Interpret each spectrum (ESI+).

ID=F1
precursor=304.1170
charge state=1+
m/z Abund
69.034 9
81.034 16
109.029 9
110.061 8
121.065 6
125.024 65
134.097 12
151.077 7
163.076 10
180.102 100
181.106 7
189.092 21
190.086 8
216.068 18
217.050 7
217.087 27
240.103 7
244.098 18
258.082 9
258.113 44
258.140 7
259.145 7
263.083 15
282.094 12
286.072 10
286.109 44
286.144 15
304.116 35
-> Tentative composition C16H18NO5+. tR 10.7 min.
Peaks: 304.116 = C16H18NO5+ (precursor) | 286.109 = C16H16NO4+ (loss of H2O) | 258.113 = C15H16NO3+ (loss of CH2O2) | 244.098 = C14H14NO3+ (loss of C2H4O2) | 240.103 = C15H14NO2+ (loss of CH2O2 + H2O) | 217.087 = C13H13O3+ (loss of C3H5NO2) | 217.050 = C12H9O4+ (loss of C4H9NO) | 190.086 = C11H12NO2+ | 189.092 = C12H13O2+ | 180.102 = C10H14NO2+ | 163.076 = C10H11O2+ | 151.077 = C9H11O2+ | 134.097 = C9H12N+ | 125.024 = C6H5O3+ | 121.065 = C8H9O+ | 110.061 = C6H8NO+ | 109.029 = C6H5O2+ | 81.034 = C5H5O+ | 69.034 = C4H5O+

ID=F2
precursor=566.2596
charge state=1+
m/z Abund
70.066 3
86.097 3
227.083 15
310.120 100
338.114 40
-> Ion C29H36N5O7+, likely [M+H]+ of C29H35N5O7; structure open. tR 10.8 min.
Peaks: 338.114 = C18H16N3O4+ | 310.120 = C17H16N3O3+ | 227.083 = C13H11N2O2+
Possible structures for C29H35N5O7 [M+H]+ (probability): Cc1nc(C(=O)NC(CCC(=O)O)C(=O)NC(CC(C)C)C(=O)N2CCCC2C(=O)O)cc2c1[nH]c1ccccc12 (in silico) 0.07 | CCC(C)C(NC(=O)C(CCC(=O)O)NC(=O)c1cc2c([nH]c3ccccc32)c(C)n1)C(=O)N1CCCC1C(=O)O (in silico) 0.07 | none of these 0.86

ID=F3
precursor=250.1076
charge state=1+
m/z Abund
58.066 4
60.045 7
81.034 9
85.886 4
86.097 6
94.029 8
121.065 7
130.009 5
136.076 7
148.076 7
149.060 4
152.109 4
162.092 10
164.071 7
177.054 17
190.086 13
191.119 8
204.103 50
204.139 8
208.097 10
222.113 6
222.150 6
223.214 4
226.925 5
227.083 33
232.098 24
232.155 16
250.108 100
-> Composition C13H16NO4+; not identified further. tR 10.8 min.
Peaks: 250.108 = C13H16NO4+ (precursor) | 232.098 = C13H14NO3+ (loss of H2O) | 222.113 = C12H16NO3+ (loss of CO) | 208.097 = C11H14NO3+ (loss of C2H2O) | 204.103 = C12H14NO2+ (loss of CH2O2) | 190.086 = C11H12NO2+ (loss of C2H4O2) | 177.054 = C10H9O3+ (loss of C3H7NO) | 164.071 = C9H10NO2+ (loss of C4H6O2) | 162.092 = C10H12NO+ (loss of C3H4O3) | 152.109 = C9H14NO+ (loss of C4H2O3) | 149.060 = C9H9O2+ | 148.076 = C9H10NO+ | 136.076 = C8H10NO+ | 121.065 = C8H9O+ | 94.029 = C5H4NO+ | 86.097 = C5H12N+ | 81.034 = C5H5O+ | 60.045 = C2H6NO+ | 58.066 = C3H8N+

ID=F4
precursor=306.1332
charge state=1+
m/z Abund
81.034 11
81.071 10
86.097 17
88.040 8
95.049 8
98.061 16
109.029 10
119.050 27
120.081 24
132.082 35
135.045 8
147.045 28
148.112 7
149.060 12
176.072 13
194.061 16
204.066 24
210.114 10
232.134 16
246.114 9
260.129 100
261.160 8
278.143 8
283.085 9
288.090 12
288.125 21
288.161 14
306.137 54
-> Ion C16H20NO5+, likely [M+H]+ of C16H19NO5; structure open. tR 10.9 min.
Peaks: 306.137 = C16H20NO5+ (precursor) | 288.125 = C16H18NO4+ (loss of H2O) | 260.129 = C15H18NO3+ (loss of CH2O2) | 246.114 = C14H16NO3+ (loss of C2H4O2) | 232.134 = C14H18NO2+ (loss of C2H2O3) | 210.114 = C11H16NO3+ (loss of C5H4O2) | 204.066 = C11H10NO3+ | 194.061 = C13H8NO+ | 176.072 = C10H10NO2+ | 149.060 = C9H9O2+ | 148.112 = C10H14N+ | 147.045 = C9H7O2+ | 135.045 = C8H7O2+ | 132.082 = C9H10N+ | 120.081 = C8H10N+ | 119.050 = C8H7O+ | 109.029 = C6H5O2+ | 98.061 = C5H8NO+ | 95.049 = C6H7O+ | 88.040 = C3H6NO2+ | 86.097 = C5H12N+ | 81.071 = C6H9+ | 81.034 = C5H5O+

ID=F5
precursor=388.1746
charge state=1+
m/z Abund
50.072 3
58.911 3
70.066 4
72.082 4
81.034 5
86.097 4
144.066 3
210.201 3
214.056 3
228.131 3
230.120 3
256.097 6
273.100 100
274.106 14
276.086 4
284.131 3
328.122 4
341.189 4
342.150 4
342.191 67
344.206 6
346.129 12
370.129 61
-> No confident match or formula. tR 11.1 min.

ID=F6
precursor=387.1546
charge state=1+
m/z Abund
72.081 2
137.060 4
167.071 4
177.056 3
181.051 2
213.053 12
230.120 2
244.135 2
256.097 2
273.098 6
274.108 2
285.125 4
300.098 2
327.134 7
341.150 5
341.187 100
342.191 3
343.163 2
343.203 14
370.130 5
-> No annotation. tR 11.1 min.

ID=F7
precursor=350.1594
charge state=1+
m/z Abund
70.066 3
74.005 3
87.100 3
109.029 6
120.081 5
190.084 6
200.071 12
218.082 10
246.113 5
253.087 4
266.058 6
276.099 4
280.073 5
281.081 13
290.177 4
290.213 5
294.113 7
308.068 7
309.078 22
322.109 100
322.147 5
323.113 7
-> No annotation. tR 11.1 min.

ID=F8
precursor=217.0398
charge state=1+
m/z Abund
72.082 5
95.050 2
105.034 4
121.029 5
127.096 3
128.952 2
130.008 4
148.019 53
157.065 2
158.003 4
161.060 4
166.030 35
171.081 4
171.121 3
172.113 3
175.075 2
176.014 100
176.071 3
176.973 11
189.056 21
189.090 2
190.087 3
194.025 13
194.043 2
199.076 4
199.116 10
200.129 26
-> Unassigned. tR 11.1 min.

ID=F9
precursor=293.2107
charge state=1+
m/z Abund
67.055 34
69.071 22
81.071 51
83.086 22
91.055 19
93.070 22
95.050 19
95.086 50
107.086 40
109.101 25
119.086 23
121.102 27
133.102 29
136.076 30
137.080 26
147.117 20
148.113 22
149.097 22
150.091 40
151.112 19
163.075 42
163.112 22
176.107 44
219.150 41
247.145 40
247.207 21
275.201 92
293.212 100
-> Composition C18H29O3+; not identified further. tR 11.2 min.
Peaks: 293.212 = C18H29O3+ (precursor) | 275.201 = C18H27O2+ (loss of H2O) | 247.207 = C17H27O+ (loss of CH2O2) | 163.112 = C11H15O+ | 163.075 = C10H11O2+ | 151.112 = C10H15O+ | 149.097 = C10H13O+ | 147.117 = C11H15+ | 133.102 = C10H13+ | 121.102 = C9H13+ | 119.086 = C9H11+ | 109.101 = C8H13+ | 107.086 = C8H11+ | 95.086 = C7H11+ | 95.050 = C6H7O+ | 93.070 = C7H9+ | 91.055 = C7H7+ | 83.086 = C6H11+ | 81.071 = C6H9+ | 69.071 = C5H9+ | 67.055 = C5H7+

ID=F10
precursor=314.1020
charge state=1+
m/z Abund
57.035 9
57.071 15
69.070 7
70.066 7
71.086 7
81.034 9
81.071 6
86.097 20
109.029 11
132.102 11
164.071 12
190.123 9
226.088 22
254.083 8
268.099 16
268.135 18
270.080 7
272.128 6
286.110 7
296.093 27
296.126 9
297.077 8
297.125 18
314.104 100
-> Tentative composition C17H16NO5+. tR 11.2 min.
Peaks: 314.104 = C17H16NO5+ (precursor) | 297.077 = C17H13O5+ (loss of NH3) | 296.093 = C17H14NO4+ (loss of H2O) | 268.099 = C16H14NO3+ (loss of CH2O2) | 254.083 = C15H12NO3+ (loss of C2H4O2) | 226.088 = C14H12NO2+ (loss of C3H4O3) | 164.071 = C9H10NO2+ | 109.029 = C6H5O2+ | 81.071 = C6H9+ | 81.034 = C5H5O+ | 70.066 = C4H8N+ | 69.070 = C5H9+ | 57.071 = C4H9+ | 57.035 = C3H5O+

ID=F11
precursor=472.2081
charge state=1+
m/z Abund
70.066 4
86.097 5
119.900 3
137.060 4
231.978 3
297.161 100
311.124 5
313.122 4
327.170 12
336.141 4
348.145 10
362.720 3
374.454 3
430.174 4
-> Unassigned. tR 11.2 min.

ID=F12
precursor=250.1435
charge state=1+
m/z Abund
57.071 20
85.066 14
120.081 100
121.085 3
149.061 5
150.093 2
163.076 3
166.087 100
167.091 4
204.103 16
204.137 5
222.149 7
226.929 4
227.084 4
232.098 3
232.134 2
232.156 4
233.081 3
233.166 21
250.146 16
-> Composition C14H20NO3+; not identified further. tR 11.3 min.
Peaks: 250.146 = C14H20NO3+ (precursor) | 204.103 = C12H14NO2+ (loss of C2H6O) | 166.087 = C9H12NO2+ (loss of C5H8O) | 149.061 = C9H9O2+ | 120.081 = C8H10N+ | 85.066 = C5H9O+ | 57.071 = C4H9+

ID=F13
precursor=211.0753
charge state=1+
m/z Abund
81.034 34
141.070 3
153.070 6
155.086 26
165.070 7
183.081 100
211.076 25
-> Composition C14H11O2+; not identified further. tR 11.4 min.
Peaks: 211.076 = C14H11O2+ (precursor) | 183.081 = C13H11O+ (loss of CO) | 165.070 = C13H9+ (loss of CH2O2) | 155.086 = C12H11+ (loss of C2O2) | 153.070 = C12H9+ (loss of C2H2O2) | 81.034 = C5H5O+

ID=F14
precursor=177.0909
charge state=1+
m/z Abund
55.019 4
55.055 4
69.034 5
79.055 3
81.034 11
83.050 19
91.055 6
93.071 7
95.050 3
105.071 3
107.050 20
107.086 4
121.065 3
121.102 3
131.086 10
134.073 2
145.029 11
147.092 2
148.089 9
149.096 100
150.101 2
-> Composition C11H13O2+; not identified further. tR 11.4 min.
Peaks: 149.096 = C10H13O+ (loss of CO) | 131.086 = C10H11+ (loss of CH2O2) | 107.050 = C7H7O+ (loss of C4H6O) | 93.071 = C7H9+ (loss of C4H4O2) | 91.055 = C7H7+ (loss of C4H6O2) | 83.050 = C5H7O+ (loss of C6H6O) | 81.034 = C5H5O+ (loss of C6H8O) | 69.034 = C4H5O+ | 55.055 = C4H7+

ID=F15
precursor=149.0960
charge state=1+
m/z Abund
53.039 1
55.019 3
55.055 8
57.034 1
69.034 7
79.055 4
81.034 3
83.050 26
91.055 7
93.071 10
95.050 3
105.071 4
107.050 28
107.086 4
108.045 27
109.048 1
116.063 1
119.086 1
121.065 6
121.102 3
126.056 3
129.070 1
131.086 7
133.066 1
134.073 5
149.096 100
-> Composition C10H13O+; not identified further. tR 11.4 min.
Peaks: 149.096 = C10H13O+ (precursor) | 134.073 = C9H10O+• | 131.086 = C10H11+ (loss of H2O) | 121.102 = C9H13+ (loss of CO) | 121.065 = C8H9O+ (loss of C2H4) | 107.086 = C8H11+ (loss of C2H2O) | 107.050 = C7H7O+ (loss of C3H6) | 105.071 = C8H9+ (loss of C2H4O) | 95.050 = C6H7O+ (loss of C4H6) | 93.071 = C7H9+ (loss of C3H4O) | 91.055 = C7H7+ (loss of C3H6O) | 83.050 = C5H7O+ (loss of C5H6) | 81.034 = C5H5O+ (loss of C5H8) | 79.055 = C6H7+ (loss of C4H6O) | 69.034 = C4H5O+ (loss of C6H8) | 55.055 = C4H7+ (loss of C6H6O) | 55.019 = C3H3O+ (loss of C7H10)

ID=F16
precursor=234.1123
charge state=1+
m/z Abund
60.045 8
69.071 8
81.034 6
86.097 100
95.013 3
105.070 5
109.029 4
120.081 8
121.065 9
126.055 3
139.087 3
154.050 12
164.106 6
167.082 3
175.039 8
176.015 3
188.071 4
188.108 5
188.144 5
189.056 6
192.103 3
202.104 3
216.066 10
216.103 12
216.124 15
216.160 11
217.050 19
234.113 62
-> Tentative composition C13H16NO3+. tR 11.4 min.
Peaks: 234.113 = C13H16NO3+ (precursor) | 216.103 = C13H14NO2+ (loss of H2O) | 189.056 = C11H9O3+ (loss of C2H7N) | 188.108 = C12H14NO+ (loss of CH2O2) | 175.039 = C10H7O3+ (loss of C3H9N) | 154.050 = C7H8NO3+ (loss of C6H8) | 121.065 = C8H9O+ | 120.081 = C8H10N+ | 105.070 = C8H9+ | 86.097 = C5H12N+ | 81.034 = C5H5O+ | 69.071 = C5H9+ | 60.045 = C2H6NO+

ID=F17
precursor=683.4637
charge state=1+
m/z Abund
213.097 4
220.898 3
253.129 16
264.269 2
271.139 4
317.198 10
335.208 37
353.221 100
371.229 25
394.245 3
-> No confident match or formula. tR 11.5 min.

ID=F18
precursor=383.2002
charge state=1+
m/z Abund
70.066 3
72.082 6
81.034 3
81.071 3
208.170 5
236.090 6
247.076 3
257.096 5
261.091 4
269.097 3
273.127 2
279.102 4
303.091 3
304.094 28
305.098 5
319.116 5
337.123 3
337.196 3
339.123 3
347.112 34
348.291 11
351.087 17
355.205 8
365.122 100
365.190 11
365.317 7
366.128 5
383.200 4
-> Unknown. tR 11.5 min.

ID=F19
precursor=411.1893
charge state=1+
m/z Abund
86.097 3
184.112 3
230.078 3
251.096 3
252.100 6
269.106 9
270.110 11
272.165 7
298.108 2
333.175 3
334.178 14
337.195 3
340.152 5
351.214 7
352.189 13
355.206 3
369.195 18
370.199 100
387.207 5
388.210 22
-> Unassigned. tR 11.5 min.

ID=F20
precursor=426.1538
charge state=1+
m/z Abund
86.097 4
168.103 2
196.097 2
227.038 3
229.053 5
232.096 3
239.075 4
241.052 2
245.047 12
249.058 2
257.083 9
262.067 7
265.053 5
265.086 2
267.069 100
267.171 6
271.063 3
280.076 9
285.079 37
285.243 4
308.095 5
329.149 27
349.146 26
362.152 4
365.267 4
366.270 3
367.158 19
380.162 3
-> Unknown. tR 11.5 min.

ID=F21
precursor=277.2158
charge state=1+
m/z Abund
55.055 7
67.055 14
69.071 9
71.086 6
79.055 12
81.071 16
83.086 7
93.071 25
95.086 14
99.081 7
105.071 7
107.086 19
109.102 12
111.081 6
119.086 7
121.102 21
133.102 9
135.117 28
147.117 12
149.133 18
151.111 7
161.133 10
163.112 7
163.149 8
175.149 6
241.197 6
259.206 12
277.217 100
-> Composition C18H29O2+; not identified further. tR 11.6 min.
Peaks: 277.217 = C18H29O2+ (precursor) | 259.206 = C18H27O+ (loss of H2O) | 241.197 = C18H25+ (loss of 2 H2O) | 175.149 = C13H19+ | 163.149 = C12H19+ | 163.112 = C11H15O+ | 161.133 = C12H17+ | 149.133 = C11H17+ | 147.117 = C11H15+ | 135.117 = C10H15+ | 133.102 = C10H13+ | 121.102 = C9H13+ | 119.086 = C9H11+ | 111.081 = C7H11O+ | 109.102 = C8H13+ | 107.086 = C8H11+ | 105.071 = C8H9+ | 99.081 = C6H11O+ | 95.086 = C7H11+ | 93.071 = C7H9+ | 83.086 = C6H11+ | 81.071 = C6H9+ | 79.055 = C6H7+ | 71.086 = C5H11+ | 69.071 = C5H9+ | 67.055 = C5H7+ | 55.055 = C4H7+

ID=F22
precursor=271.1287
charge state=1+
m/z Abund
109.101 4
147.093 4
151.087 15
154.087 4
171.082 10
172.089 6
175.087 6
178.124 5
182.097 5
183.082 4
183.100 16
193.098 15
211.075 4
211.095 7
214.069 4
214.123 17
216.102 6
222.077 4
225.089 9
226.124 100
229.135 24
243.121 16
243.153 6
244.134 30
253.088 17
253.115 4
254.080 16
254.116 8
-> Unknown. tR 11.7 min.

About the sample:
Source given for the study: cereal vinegar sediment (food)
Mass spectrometer: Q Exactive HF-X
Study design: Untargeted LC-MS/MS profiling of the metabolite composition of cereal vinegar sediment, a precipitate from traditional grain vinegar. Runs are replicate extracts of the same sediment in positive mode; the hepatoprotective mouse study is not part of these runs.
This injection: method: positive mode, HSS T3, Q Exactive HF-X; material: cereal vinegar sediment; extract: 80% methanol
Dataset: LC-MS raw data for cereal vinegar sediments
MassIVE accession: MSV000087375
